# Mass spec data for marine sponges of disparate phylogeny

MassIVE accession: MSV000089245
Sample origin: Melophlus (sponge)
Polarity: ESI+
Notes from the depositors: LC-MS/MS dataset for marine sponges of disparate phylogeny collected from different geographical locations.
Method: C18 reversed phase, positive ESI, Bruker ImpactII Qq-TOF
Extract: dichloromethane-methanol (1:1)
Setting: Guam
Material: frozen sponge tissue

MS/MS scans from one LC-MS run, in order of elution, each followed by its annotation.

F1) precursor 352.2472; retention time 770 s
strong (>30%): 154.0494 [C7H8NO3+] 172.0599 [C7H10NO4+] 352.2480 [C20H34NO4+ precursor]
medium (5-30%): 126.0545 [C6H8NO2+] 128.0701 [C6H10NO2+] 140.0703 [C7H10NO2+] 155.0526 170.0808 [C8H12NO3+] 182.0800 [C9H12NO3+] 334.2374 [C20H32NO3+ (H2O lost)]
Call: Ion C20H34NO4+, likely [M+H]+ of C20H33NO4; structure open.

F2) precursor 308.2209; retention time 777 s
strong (>30%): 154.0492 [C7H8NO3+] 308.2221 [C18H30NO3+ precursor]
medium (5-30%): 126.0542 [C6H8NO2+] 128.0703 [C6H10NO2+] 138.0551 [C7H8NO2+] 140.0697 [C7H10NO2+] 164.0697 [C9H10NO2+] 172.0603 182.0807 [C9H12NO3+] 290.2115 [C18H28NO2+ (H2O lost)]
Call: Composition C18H30NO3+; not identified further.

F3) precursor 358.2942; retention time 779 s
strong (>30%): 118.0859 [C5H12NO2+]
medium (5-30%): 119.0888 248.2010 326.2685 [C19H36NO3+ (CH4O lost)] 340.2845 [C20H38NO3+ (H2O lost)] 358.2948 [C20H40NO4+ precursor]
weak (<5%): 83.0856 90.0553 135.1160 356.2792
Call: Composition C20H40NO4+; not identified further. Likely class: Carboxylic acids and derivatives.

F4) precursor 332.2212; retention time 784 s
strong (>30%): 128.0701 [C6H10NO2+] 154.0494 [C7H8NO3+] 172.0602 314.2110 [C20H28NO2+ (H2O lost)]
medium (5-30%): 81.0695 [C6H9+] 95.0856 [C7H11+] 163.1475 [C12H19+] 182.0808 [C9H12NO3+] 192.1012 [C11H14NO2+] 332.2214 [C20H30NO3+ precursor]
Call: Composition C20H30NO3+; not identified further.

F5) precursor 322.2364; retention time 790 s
strong (>30%): 114.0550 [C5H8NO2+] 126.0544 [C6H8NO2+] 128.0700 [C6H10NO2+] 140.0341 [C6H6NO3+] 140.0706 [C7H10NO2+] 154.0493 [C7H8NO3+] 166.0864 [C9H12NO2+] 172.0606 302.2115 322.2376 [C19H32NO3+ precursor]
Call: Ion C19H32NO3+, likely [M+H]+ of C19H31NO3; structure open.

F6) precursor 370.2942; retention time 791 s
strong (>30%): 370.2950 [C21H40NO4+ precursor]
medium (5-30%): 95.0854 [C7H11+] 104.0705 [C4H10NO2+] 110.0598 [C6H8NO+] 268.2633 [C17H34NO+] 292.2630 [C19H34NO+ (C2H6O3 lost)] 320.2585 [C20H34NO2+ (CH6O2 lost)] 352.2853 [C21H38NO3+ (H2O lost)]
weak (<5%): 118.0864 [C5H12NO2+] 140.0342 [C6H6NO3+]
Call: Composition C21H40NO4+; not identified further.

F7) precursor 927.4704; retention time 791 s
strong (>30%): 747.4095 807.4310 927.4719 [C48H72NaO16+ precursor]
medium (5-30%): 109.0284 [C6H5O2+] 420.3348 748.4122 749.4159 808.4351 867.4507 868.4575
Call: Ion C48H72NaO16+, likely [M+Na]+ of C48H72O16; structure open.

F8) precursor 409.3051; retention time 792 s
strong (>30%): 126.0544 [C6H8NO2+] 409.3061 [C23H41N2O4+ precursor]
medium (5-30%): 114.0547 [C5H8NO2+] 152.0701 [C8H10NO2+]
weak (<5%): 140.0702 [C7H10NO2+] 153.0728 154.0491 [C7H8NO3+] 334.2740 [C21H36NO2+ (C2H5NO2 lost)] 352.2843 [C21H38NO3+ (C2H3NO lost)] 363.3012 [C22H39N2O2+ (CH2O2 lost)]
Call: Composition C23H41N2O4+; not identified further.

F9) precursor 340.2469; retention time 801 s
strong (>30%): 154.0494 [C7H8NO3+] 172.0599 [C7H10NO4+] 322.2373 [C19H32NO3+ (H2O lost)] 340.2480 [C19H34NO4+ precursor]
medium (5-30%): 126.0545 [C6H8NO2+] 128.0704 [C6H10NO2+] 140.0336 [C6H6NO3+] 140.0700 [C7H10NO2+] 323.2410 338.2691
Call: Ion C19H34NO4+, likely [M+H]+ of C19H33NO4; structure open.

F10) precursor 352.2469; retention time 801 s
strong (>30%): 154.0496 [C7H8NO3+] 352.2480 [C20H34NO4+ precursor]
medium (5-30%): 114.0550 [C5H8NO2+] 126.0547 [C6H8NO2+] 128.0704 [C6H10NO2+] 140.0342 [C6H6NO3+] 140.0700 [C7H10NO2+] 172.0603 [C7H10NO4+] 334.2375 [C20H32NO3+ (H2O lost)] 350.2673
Call: Ion C20H34NO4+, likely [M+H]+ of C20H33NO4; structure open.

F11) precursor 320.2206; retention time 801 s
strong (>30%): 114.0545 [C5H8NO2+] 126.0546 [C6H8NO2+] 128.0705 [C6H10NO2+] 140.0337 [C6H6NO3+] 154.0496 [C7H8NO3+] 172.0598 302.2106 [C19H28NO2+ (H2O lost)] 320.2224 [C19H30NO3+ precursor]
medium (5-30%): 95.0857 [C7H11+] 168.0654 [C8H10NO3+]
Call: Ion C19H30NO3+, likely [M+H]+ of C19H29NO3; structure open.

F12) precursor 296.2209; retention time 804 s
strong (>30%): 296.2215 [C17H30NO3+ precursor]
medium (5-30%): 95.0854 [C7H11+] 140.0703 [C7H10NO2+] 166.0860 [C9H12NO2+]
weak (<5%): 81.0701 [C6H9+] 110.0596 [C6H8NO+] 128.0704 [C6H10NO2+] 138.0909 [C8H12NO+] 154.0863 [C8H12NO2+] 278.2117 [C17H28NO2+ (H2O lost)]
Call: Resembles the [M+H]+ spectrum of a known compound (CCCCCCCCCCCC(=O)c1c(O)c(C)n(C)c1O, m/z 310.2377); the precursor differs by -CH2. That gives C17H29NO3 ([M+H]+). Likely change: one CH2 fewer (demethylated form or lower homolog).

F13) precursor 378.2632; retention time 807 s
strong (>30%): 154.0496 [C7H8NO3+] 378.2638 [C22H36NO4+ precursor]
medium (5-30%): 95.0853 [C7H11+] 126.0546 [C6H8NO2+] 128.0701 [C6H10NO2+] 140.0704 [C7H10NO2+] 172.0599 [C7H10NO4+] 182.0805 [C9H12NO3+] 342.2420 [C22H32NO2+ (2 H2O lost)] 360.2536 [C22H34NO3+ (H2O lost)]
Call: Composition C22H36NO4+; not identified further.

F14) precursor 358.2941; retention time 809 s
strong (>30%): 104.0704 [C4H10NO2+] 340.2840 [C20H38NO3+ (H2O lost)] 358.2948 [C20H40NO4+ precursor]
medium (5-30%): 105.0735 341.2885
weak (<5%): 83.0853 97.1010 324.2532 326.2683 356.2769
Call: Composition C20H40NO4+; not identified further.

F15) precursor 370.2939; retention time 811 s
strong (>30%): 370.2946 [C21H40NO4+ precursor]
medium (5-30%): 104.0700 [C4H10NO2+] 110.0601 [C6H8NO+] 118.0863 [C5H12NO2+] 268.2629 [C17H34NO+] 292.2633 [C19H34NO+ (C2H6O3 lost)] 352.2851 [C21H38NO3+ (H2O lost)] 354.3001
weak (<5%): 95.0855 [C7H11+] 320.2582 [C20H34NO2+ (CH6O2 lost)]
Call: Composition C21H40NO4+; not identified further. Likely class: Carboxylic acids and derivatives.

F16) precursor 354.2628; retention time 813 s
strong (>30%): 154.0494 [C7H8NO3+] 172.0599 [C7H10NO4+] 336.2531 [C20H34NO3+ (H2O lost)] 354.2637 [C20H36NO4+ precursor]
medium (5-30%): 126.0546 [C6H8NO2+] 128.0702 [C6H10NO2+] 140.0702 [C7H10NO2+] 155.0529 182.0807 [C9H12NO3+] 337.2566
Call: Ion C20H36NO4+, likely [M+H]+ of C20H35NO4; structure open.

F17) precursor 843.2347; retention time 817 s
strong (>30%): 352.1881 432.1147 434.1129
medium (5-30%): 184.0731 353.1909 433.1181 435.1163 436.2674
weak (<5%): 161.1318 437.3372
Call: Unknown.

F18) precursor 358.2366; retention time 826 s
strong (>30%): 128.0702 [C6H10NO2+] 154.0495 [C7H8NO3+] 172.0602 189.1633 [C14H21+] 340.2269 [C22H30NO2+ (H2O lost)] 358.2376 [C22H32NO3+ precursor]
medium (5-30%): 91.0542 [C7H7+] 105.0698 [C8H9+] 119.0852 [C9H11+] 182.0807 [C9H12NO3+]
Call: Composition C22H32NO3+; not identified further.

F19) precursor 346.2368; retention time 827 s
strong (>30%): 95.0856 [C7H11+] 109.1010 [C8H13+] 114.0547 [C5H8NO2+] 140.0337 [C6H6NO3+] 158.0444 328.2269 [C21H30NO2+ (H2O lost)] 346.2377 [C21H32NO3+ precursor]
medium (5-30%): 81.0699 [C6H9+] 126.0546 [C6H8NO2+] 168.0654 [C8H10NO3+]
Call: Ion C21H32NO3+, likely [M+H]+ of C21H31NO3; structure open.

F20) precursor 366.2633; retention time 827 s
strong (>30%): 154.0495 [C7H8NO3+] 366.2641 [C21H36NO4+ precursor]
medium (5-30%): 114.0549 [C5H8NO2+] 126.0544 [C6H8NO2+] 128.0701 [C6H10NO2+] 140.0343 [C6H6NO3+] 140.0702 [C7H10NO2+] 172.0602 [C7H10NO4+] 348.2535 [C21H34NO3+ (H2O lost)] 364.3579
Call: Composition C21H36NO4+; not identified further.

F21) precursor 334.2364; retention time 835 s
strong (>30%): 128.0703 [C6H10NO2+] 154.0495 [C7H8NO3+] 172.0603 316.2270 [C20H30NO2+ (H2O lost)] 334.2375 [C20H32NO3+ precursor]
medium (5-30%): 126.0547 [C6H8NO2+] 140.0705 [C7H10NO2+] 170.0806 [C8H12NO3+] 182.0809 [C9H12NO3+] 194.1175 [C11H16NO2+]
Call: Composition C20H32NO3+; not identified further.

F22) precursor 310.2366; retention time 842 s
strong (>30%): 310.2376 [C18H32NO3+ precursor]
medium (5-30%): 109.1010 [C8H13+] 128.0702 [C6H10NO2+] 140.0702 [C7H10NO2+] 166.0857 [C9H12NO2+]
weak (<5%): 81.0698 [C6H9+] 95.0854 [C7H11+] 110.0599 [C6H8NO+] 138.0911 [C8H12NO+] 154.0861 [C8H12NO2+]
Call: [M+H]+ of C18H31NO3; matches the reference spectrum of CCCCCCCCCCCC(=O)c1c(O)c(C)n(C)c1O. Chain, branch and double-bond positions are not determined.

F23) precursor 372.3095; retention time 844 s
strong (>30%): 104.0703 [C4H10NO2+] 354.2999 [C21H40NO3+ (H2O lost)] 372.3105 [C21H42NO4+ precursor]
medium (5-30%): 118.0858 [C5H12NO2+] 340.2844 [C20H38NO3+ (CH4O lost)] 355.3036
weak (<5%): 92.0702 97.1008 105.0733 322.2745
Call: Composition C21H42NO4+; not identified further. Likely class: Carboxylic acids and derivatives.

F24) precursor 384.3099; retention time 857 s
strong (>30%): 384.3108 [C22H42NO4+ precursor]
medium (5-30%): 104.0703 [C4H10NO2+] 110.0599 [C6H8NO+] 282.2787 [C18H36NO+] 306.2788 [C20H36NO+ (C2H6O3 lost)] 334.2743 [C21H36NO2+ (CH6O2 lost)] 366.3003 [C22H40NO3+ (H2O lost)]
weak (<5%): 95.0852 [C7H11+] 307.2820 368.3160
Call: Composition C22H42NO4+; not identified further.

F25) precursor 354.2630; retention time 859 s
strong (>30%): 154.0497 [C7H8NO3+] 172.0602 [C7H10NO4+] 336.2532 [C20H34NO3+ (H2O lost)] 354.2640 [C20H36NO4+ precursor]
medium (5-30%): 126.0547 [C6H8NO2+] 128.0703 [C6H10NO2+] 140.0338 [C6H6NO3+] 140.0703 [C7H10NO2+] 337.2568 352.2473
Call: Ion C20H36NO4+, likely [M+H]+ of C20H35NO4; structure open.

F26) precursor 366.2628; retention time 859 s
strong (>30%): 104.0705 [C4H10NO2+] 154.0494 [C7H8NO3+] 338.2694 [C20H36NO3+ (CO lost)] 364.3578 366.2638 [C21H36NO4+ precursor]
medium (5-30%): 95.0859 [C7H11+] 128.0702 [C6H10NO2+] 172.0605 [C7H10NO4+] 348.2531 [C21H34NO3+ (H2O lost)] 350.2690
Call: Composition C21H36NO4+; not identified further.

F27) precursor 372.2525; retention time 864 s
strong (>30%): 104.0705 [C4H10NO2+] 114.0546 [C5H8NO2+] 140.0339 [C6H6NO3+] 338.2686 354.2425 [C23H32NO2+ (H2O lost)] 370.2952 372.2540 [C23H34NO3+ precursor]
medium (5-30%): 93.0698 [C7H9+] 158.0447 168.0649 [C8H10NO3+]
Call: Ion C23H34NO3+, likely [M+H]+ of C23H33NO3; structure open.

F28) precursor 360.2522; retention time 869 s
strong (>30%): 128.0702 [C6H10NO2+] 154.0495 [C7H8NO3+] 172.0602 342.2426 [C22H32NO2+ (H2O lost)] 360.2531 [C22H34NO3+ precursor]
medium (5-30%): 81.0700 [C6H9+] 95.0856 [C7H11+] 109.1010 [C8H13+] 140.0704 [C7H10NO2+] 182.0807 [C9H12NO3+]
Call: Ion C22H34NO3+, likely [M+H]+ of C22H33NO3; structure open.

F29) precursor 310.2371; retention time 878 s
strong (>30%): 126.0546 [C6H8NO2+] 140.0702 [C7H10NO2+] 310.2395 [C18H32NO3+ precursor]
medium (5-30%): 95.0855 [C7H11+] 110.0599 [C6H8NO+] 124.0754 [C7H10NO+] 128.0703 [C6H10NO2+] 152.0702 [C8H10NO2+] 166.0858 [C9H12NO2+] 292.2269 [C18H30NO2+ (H2O lost)]
Call: [M+H]+ of C18H31NO3; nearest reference CCCCCCCCCCCC(=O)c1c(O)c(C)n(C)c1O, or a close isomer. Chain, branch and double-bond positions are not determined.

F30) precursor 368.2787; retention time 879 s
strong (>30%): 154.0495 [C7H8NO3+] 350.2692 [C21H36NO3+ (H2O lost)] 368.2797 [C21H38NO4+ precursor]
medium (5-30%): 126.0548 [C6H8NO2+] 128.0705 [C6H10NO2+] 140.0705 [C7H10NO2+] 172.0603 [C7H10NO4+] 182.0810 [C9H12NO3+] 351.2729
weak (<5%): 155.0530
Call: Composition C21H38NO4+; not identified further.

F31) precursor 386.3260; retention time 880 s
strong (>30%): 118.0860 [C5H12NO2+] 386.3265 [C22H44NO4+ precursor]
medium (5-30%): 104.0706 [C4H10NO2+] 354.3006 [C21H40NO3+ (CH4O lost)] 368.3164 [C22H42NO3+ (H2O lost)]
weak (<5%): 116.0702 119.0894 355.3049 369.3213 384.3100
Call: Composition C22H44NO4+; not identified further. Likely class: Carboxylic acids and derivatives.

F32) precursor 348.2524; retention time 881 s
strong (>30%): 114.0547 [C5H8NO2+] 140.0339 [C6H6NO3+] 330.2424 [C21H32NO2+ (H2O lost)] 348.2530 [C21H34NO3+ precursor]
medium (5-30%): 126.0547 [C6H8NO2+] 156.0652 [C7H10NO3+] 158.0444 168.0651 [C8H10NO3+] 180.1016 [C10H14NO2+] 331.2461
Call: Composition C21H34NO3+; not identified further.

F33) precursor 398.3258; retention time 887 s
strong (>30%): 104.0704 [C4H10NO2+] 398.3267 [C23H44NO4+ precursor]
medium (5-30%): 95.0855 [C7H11+] 118.0856 [C5H12NO2+] 320.2953 [C21H38NO+ (C2H6O3 lost)] 336.2534 [C20H34NO3+ (C3H10O lost)] 340.2844 [C20H38NO3+ (C3H6O lost)] 368.2799 [C21H38NO4+ (C2H6 lost)] 380.3163 [C23H42NO3+ (H2O lost)] 381.3204
Call: Composition C23H44NO4+; not identified further.

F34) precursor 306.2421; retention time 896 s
strong (>30%): 140.0704 [C7H10NO2+] 306.2424 [C19H32NO2+ precursor]
medium (5-30%): 112.0760 [C6H10NO+] 128.0704 [C6H10NO2+] 141.0737 166.0862 [C9H12NO2+]
weak (<5%): 154.0852 [C8H12NO2+]
Call: Best ion formula, uncertain: C19H32NO2+.

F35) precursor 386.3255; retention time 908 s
strong (>30%): 104.0705 [C4H10NO2+] 386.3266 [C22H44NO4+ precursor]
medium (5-30%): 102.0548 [C4H8NO2+] 105.0738 148.0600 [C5H10NO4+] 352.2848 [C21H38NO3+ (CH6O lost)] 368.3157 [C22H42NO3+ (H2O lost)] 369.3193 384.3108
weak (<5%): 353.2884
Call: Best ion formula, uncertain: C22H44NO4+.

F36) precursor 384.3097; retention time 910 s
strong (>30%): 104.0704 [C4H10NO2+] 352.2847 [C21H38NO3+ (CH4O lost)] 384.3105 [C22H42NO4+ precursor]
medium (5-30%): 353.2883 368.3161
weak (<5%): 102.0548 [C4H8NO2+] 105.0733 148.0600 [C5H10NO4+] 154.0496 [C7H8NO3+] 324.2532
Call: Composition C22H42NO4+; not identified further.

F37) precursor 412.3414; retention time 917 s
strong (>30%): 104.0705 [C4H10NO2+] 394.3319 [C24H44NO3+ (H2O lost)] 412.3425 [C24H46NO4+ precursor]
medium (5-30%): 118.0859 [C5H12NO2+] 354.3002 [C21H40NO3+ (C3H6O lost)] 395.3351
weak (<5%): 95.0854 [C7H11+] 105.0733 154.0497 [C7H8NO3+] 380.3170
Call: Composition C24H46NO4+; not identified further.

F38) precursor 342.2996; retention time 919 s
strong (>30%): 104.0705 [C4H10NO2+]
medium (5-30%): 154.0496 322.2375 340.2480 342.3006 [C20H40NO3+ precursor]
weak (<5%): 105.0729 118.0863 128.0699 172.0603 310.2739
Call: Ion C20H40NO3+, likely [M+H]+ of C20H39NO3; structure open. Likely class: Carboxylic acids and derivatives.
